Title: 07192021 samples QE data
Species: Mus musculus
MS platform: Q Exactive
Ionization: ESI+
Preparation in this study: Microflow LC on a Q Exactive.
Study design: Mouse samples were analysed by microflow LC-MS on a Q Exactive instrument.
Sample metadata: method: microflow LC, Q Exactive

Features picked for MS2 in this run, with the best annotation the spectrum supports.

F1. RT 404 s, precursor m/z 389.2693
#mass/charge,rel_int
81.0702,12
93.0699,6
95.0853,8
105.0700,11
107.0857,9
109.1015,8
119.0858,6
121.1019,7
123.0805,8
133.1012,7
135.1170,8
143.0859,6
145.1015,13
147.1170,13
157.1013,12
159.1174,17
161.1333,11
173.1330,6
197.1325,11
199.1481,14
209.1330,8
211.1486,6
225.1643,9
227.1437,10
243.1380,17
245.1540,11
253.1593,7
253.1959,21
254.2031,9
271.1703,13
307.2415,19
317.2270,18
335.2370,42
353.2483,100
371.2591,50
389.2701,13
The ion is C24H37O4+. (p = 1.00).
Peak assignments: 81.0702 C6H9+; 93.0699 C7H9+; 95.0853 C7H11+; 105.0700 C8H9+; 107.0857 C8H11+; 109.1015 C8H13+; 119.0858 C9H11+; 121.1019 C9H13+; 123.0805 C8H11O+; 133.1012 C10H13+; 135.1170 C10H15+; 143.0859 C11H11+; 145.1015 C11H13+; 147.1170 C11H15+; 157.1013 C12H13+; 159.1174 C12H15+; 161.1333 C12H17+; 173.1330 C13H17+; 197.1325 C15H17+; 199.1481 C15H19+; 209.1330 C16H17+; 211.1486 C16H19+; 225.1643 C17H21+; 227.1437 C16H19O+; 243.1380 C16H19O2+; 245.1540 C16H21O2+; 253.1959 C19H25+; 271.1703 C18H23O2+; 307.2415 C23H31+ (loss of CH6O4); 317.2270 C24H29+ (loss of H8O4); 335.2370 C24H31O+ (loss of 3 H2O); 353.2483 C24H33O2+ (loss of 2 H2O); 371.2591 C24H35O3+ (loss of H2O); 389.2701 precursor

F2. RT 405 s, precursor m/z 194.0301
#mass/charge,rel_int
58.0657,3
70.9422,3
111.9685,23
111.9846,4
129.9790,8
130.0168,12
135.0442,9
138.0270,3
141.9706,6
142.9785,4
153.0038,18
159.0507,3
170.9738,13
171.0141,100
No annotation.

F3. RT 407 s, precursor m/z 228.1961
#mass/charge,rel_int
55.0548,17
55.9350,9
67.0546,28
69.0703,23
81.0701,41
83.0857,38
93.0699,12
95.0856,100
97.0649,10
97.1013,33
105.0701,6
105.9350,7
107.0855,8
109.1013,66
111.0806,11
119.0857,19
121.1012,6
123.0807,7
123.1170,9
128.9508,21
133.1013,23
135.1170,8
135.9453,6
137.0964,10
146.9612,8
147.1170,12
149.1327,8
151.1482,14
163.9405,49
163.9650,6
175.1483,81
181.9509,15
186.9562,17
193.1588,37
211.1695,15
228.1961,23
The ion is C13H26NO2+. Likely class: Fatty Acyls. (p = 1.00).
Peak assignments: 55.0548 C4H7+; 67.0546 C5H7+; 69.0703 C5H9+; 81.0701 C6H9+; 83.0857 C6H11+; 93.0699 C7H9+; 95.0856 C7H11+; 97.0649 C6H9O+; 97.1013 C7H13+; 105.0701 C8H9+; 107.0855 C8H11+; 109.1013 C8H13+; 111.0806 C7H11O+; 119.0857 C9H11+; 121.1012 C9H13+; 123.0807 C8H11O+; 123.1170 C9H15+; 133.1013 C10H13+ (loss of C3H13NO2); 135.1170 C10H15+ (loss of C3H11NO2); 147.1170 C11H15+ (loss of C2H11NO2); 149.1327 C11H17+ (loss of C2H9NO2); 151.1482 C11H19+ (loss of C2H7NO2); 175.1483 C13H19+ (loss of 2 H2O + NH3); 193.1588 C13H21O+ (loss of H2O + NH3); 211.1695 C13H23O2+ (loss of NH3); 228.1961 precursor

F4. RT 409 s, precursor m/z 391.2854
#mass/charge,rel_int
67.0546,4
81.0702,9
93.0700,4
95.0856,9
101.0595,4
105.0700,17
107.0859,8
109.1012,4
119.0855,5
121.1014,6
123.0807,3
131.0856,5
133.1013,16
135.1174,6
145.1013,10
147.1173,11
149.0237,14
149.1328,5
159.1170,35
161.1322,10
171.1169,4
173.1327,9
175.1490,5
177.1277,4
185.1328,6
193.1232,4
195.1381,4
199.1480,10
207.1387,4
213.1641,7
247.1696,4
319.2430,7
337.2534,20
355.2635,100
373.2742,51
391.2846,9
Likely formula C24H38O4 ([M+H]+, ion C24H39O4+). Likely class: Steroids and steroid derivatives. (p = 0.81).
Candidates for C24H38O4 [M+H]+, with the chance of each: CC(CCC(=O)O)C1CCC2C3CC(=O)C4CC(O)CCC4(C)C3CCC12C (9%); 3beta,7beta-Dihydroxychol-5-en-24-oic Acid, CC(CCC(=O)O)C1CCC2C3C(O)C=C4CC(O)CCC4(C)C3CCC12C (5%); something else (86%)
Peak assignments: 81.0702 C6H9+; 93.0700 C7H9+; 95.0856 C7H11+; 105.0700 C8H9+; 107.0859 C8H11+; 119.0855 C9H11+; 121.1014 C9H13+; 131.0856 C10H11+; 133.1013 C10H13+; 135.1174 C10H15+; 145.1013 C11H13+; 147.1173 C11H15+; 149.0237 C8H5O3+; 149.1328 C11H17+; 159.1170 C12H15+; 161.1322 C12H17+; 173.1327 C13H17+; 175.1490 C13H19+; 185.1328 C14H17+; 199.1480 C15H19+; 213.1641 C16H21+; 247.1696 C16H23O2+; 319.2430 C24H31+ (loss of H8O4); 337.2534 C24H33O+ (loss of 3 H2O); 355.2635 C24H35O2+ (loss of 2 H2O); 373.2742 C24H37O3+ (loss of H2O); 391.2846 precursor

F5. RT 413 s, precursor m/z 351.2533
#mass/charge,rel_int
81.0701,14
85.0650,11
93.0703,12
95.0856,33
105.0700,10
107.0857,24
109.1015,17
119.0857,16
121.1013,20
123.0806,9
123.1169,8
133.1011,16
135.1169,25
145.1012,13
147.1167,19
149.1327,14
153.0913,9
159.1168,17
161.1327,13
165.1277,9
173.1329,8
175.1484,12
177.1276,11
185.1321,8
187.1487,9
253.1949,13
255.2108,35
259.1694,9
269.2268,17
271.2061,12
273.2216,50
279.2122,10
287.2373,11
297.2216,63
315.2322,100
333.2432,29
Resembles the [M+H-H2O]+ spectrum of aphidicolin (CC1(CO)C(O)CCC2(C)C1CCC1CC3CC12CCC3(O)CO, m/z 321.2424); the precursor differs by +CH2O. That gives C21H35O4+. The link is tentative.
Peak assignments: 81.0701 C6H9+; 93.0703 C7H9+; 95.0856 C7H11+; 105.0700 C8H9+; 107.0857 C8H11+; 109.1015 C8H13+; 119.0857 C9H11+; 121.1013 C9H13+; 123.0806 C8H11O+; 123.1169 C9H15+; 133.1011 C10H13+; 135.1169 C10H15+; 145.1012 C11H13+; 147.1167 C11H15+; 149.1327 C11H17+; 159.1168 C12H15+; 161.1327 C12H17+; 165.1277 C11H17O+; 173.1329 C13H17+; 175.1484 C13H19+; 177.1276 C12H17O+; 185.1321 C14H17+; 187.1487 C14H19+; 255.2108 C19H27+ (loss of C2H8O4); 273.2216 C19H29O+ (loss of C2H6O3); 287.2373 C20H31O+ (loss of CH2O2 + H2O); 297.2216 C21H29O+ (loss of 3 H2O); 315.2322 C21H31O2+ (loss of 2 H2O); 333.2432 C21H33O3+ (loss of H2O)

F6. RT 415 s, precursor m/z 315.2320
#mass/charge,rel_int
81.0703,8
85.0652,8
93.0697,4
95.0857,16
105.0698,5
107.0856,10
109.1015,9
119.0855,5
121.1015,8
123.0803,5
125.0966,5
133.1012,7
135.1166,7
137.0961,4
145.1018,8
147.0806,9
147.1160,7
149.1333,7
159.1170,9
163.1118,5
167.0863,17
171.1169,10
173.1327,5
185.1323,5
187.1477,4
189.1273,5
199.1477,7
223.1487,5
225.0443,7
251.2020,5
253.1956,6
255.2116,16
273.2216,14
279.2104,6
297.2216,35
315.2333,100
The ion is C21H31O2+. (p = 1.00).
Peak assignments: 81.0703 C6H9+; 85.0652 C5H9O+; 93.0697 C7H9+; 95.0857 C7H11+; 105.0698 C8H9+; 107.0856 C8H11+; 109.1015 C8H13+; 119.0855 C9H11+; 121.1015 C9H13+; 123.0803 C8H11O+; 125.0966 C8H13O+; 133.1012 C10H13+; 135.1166 C10H15+; 137.0961 C9H13O+; 145.1018 C11H13+; 147.0806 C10H11O+; 149.1333 C11H17+; 159.1170 C12H15+; 163.1118 C11H15O+; 167.0863 C13H11+; 171.1169 C13H15+; 173.1327 C13H17+; 185.1323 C14H17+; 187.1477 C14H19+; 189.1273 C13H17O+; 199.1477 C15H19+; 251.2020 C16H27O2+ (loss of C5H4); 253.1956 C19H25+ (loss of C2H6O2); 255.2116 C19H27+ (loss of C2H4O2); 273.2216 C19H29O+ (loss of C2H2O); 279.2104 C21H27+ (loss of 2 H2O); 297.2216 C21H29O+ (loss of H2O); 315.2333 precursor

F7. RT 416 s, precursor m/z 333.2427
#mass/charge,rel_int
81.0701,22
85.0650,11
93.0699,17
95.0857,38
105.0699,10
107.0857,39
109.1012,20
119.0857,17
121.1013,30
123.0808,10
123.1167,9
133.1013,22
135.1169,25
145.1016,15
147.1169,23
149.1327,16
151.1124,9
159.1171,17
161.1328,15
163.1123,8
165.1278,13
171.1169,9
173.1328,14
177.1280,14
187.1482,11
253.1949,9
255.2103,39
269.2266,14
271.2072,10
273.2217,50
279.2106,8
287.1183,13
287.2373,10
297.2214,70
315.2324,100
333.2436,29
The ion is C21H33O3+. (p = 1.00).
Peak assignments: 81.0701 C6H9+; 85.0650 C5H9O+; 93.0699 C7H9+; 95.0857 C7H11+; 105.0699 C8H9+; 107.0857 C8H11+; 109.1012 C8H13+; 119.0857 C9H11+; 121.1013 C9H13+; 123.0808 C8H11O+; 123.1167 C9H15+; 133.1013 C10H13+; 135.1169 C10H15+; 145.1016 C11H13+; 147.1169 C11H15+; 149.1327 C11H17+; 151.1124 C10H15O+; 159.1171 C12H15+; 161.1328 C12H17+; 163.1123 C11H15O+; 165.1278 C11H17O+; 171.1169 C13H15+; 173.1328 C13H17+; 177.1280 C12H17O+; 187.1482 C14H19+; 253.1949 C19H25+ (loss of C2H8O3); 255.2103 C19H27+ (loss of C2H6O3); 269.2266 C20H29+ (loss of CH2O2 + H2O); 271.2072 C19H27O+ (loss of C2H6O2); 273.2217 C19H29O+ (loss of C2H4O2); 279.2106 C21H27+ (loss of 3 H2O); 287.2373 C20H31O+ (loss of CH2O2); 297.2214 C21H29O+ (loss of 2 H2O); 315.2324 C21H31O2+ (loss of H2O); 333.2436 precursor

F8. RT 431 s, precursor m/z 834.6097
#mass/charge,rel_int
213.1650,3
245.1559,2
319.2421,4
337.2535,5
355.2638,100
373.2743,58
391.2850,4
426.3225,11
The ion is C48H84NO10+. (p = 0.95).
Peak assignments: 319.2421 C24H31+; 337.2535 C24H33O+; 355.2638 C24H35O2+; 373.2743 C24H37O3+; 391.2850 C24H39O4+; 426.3225 C24H44NO5+
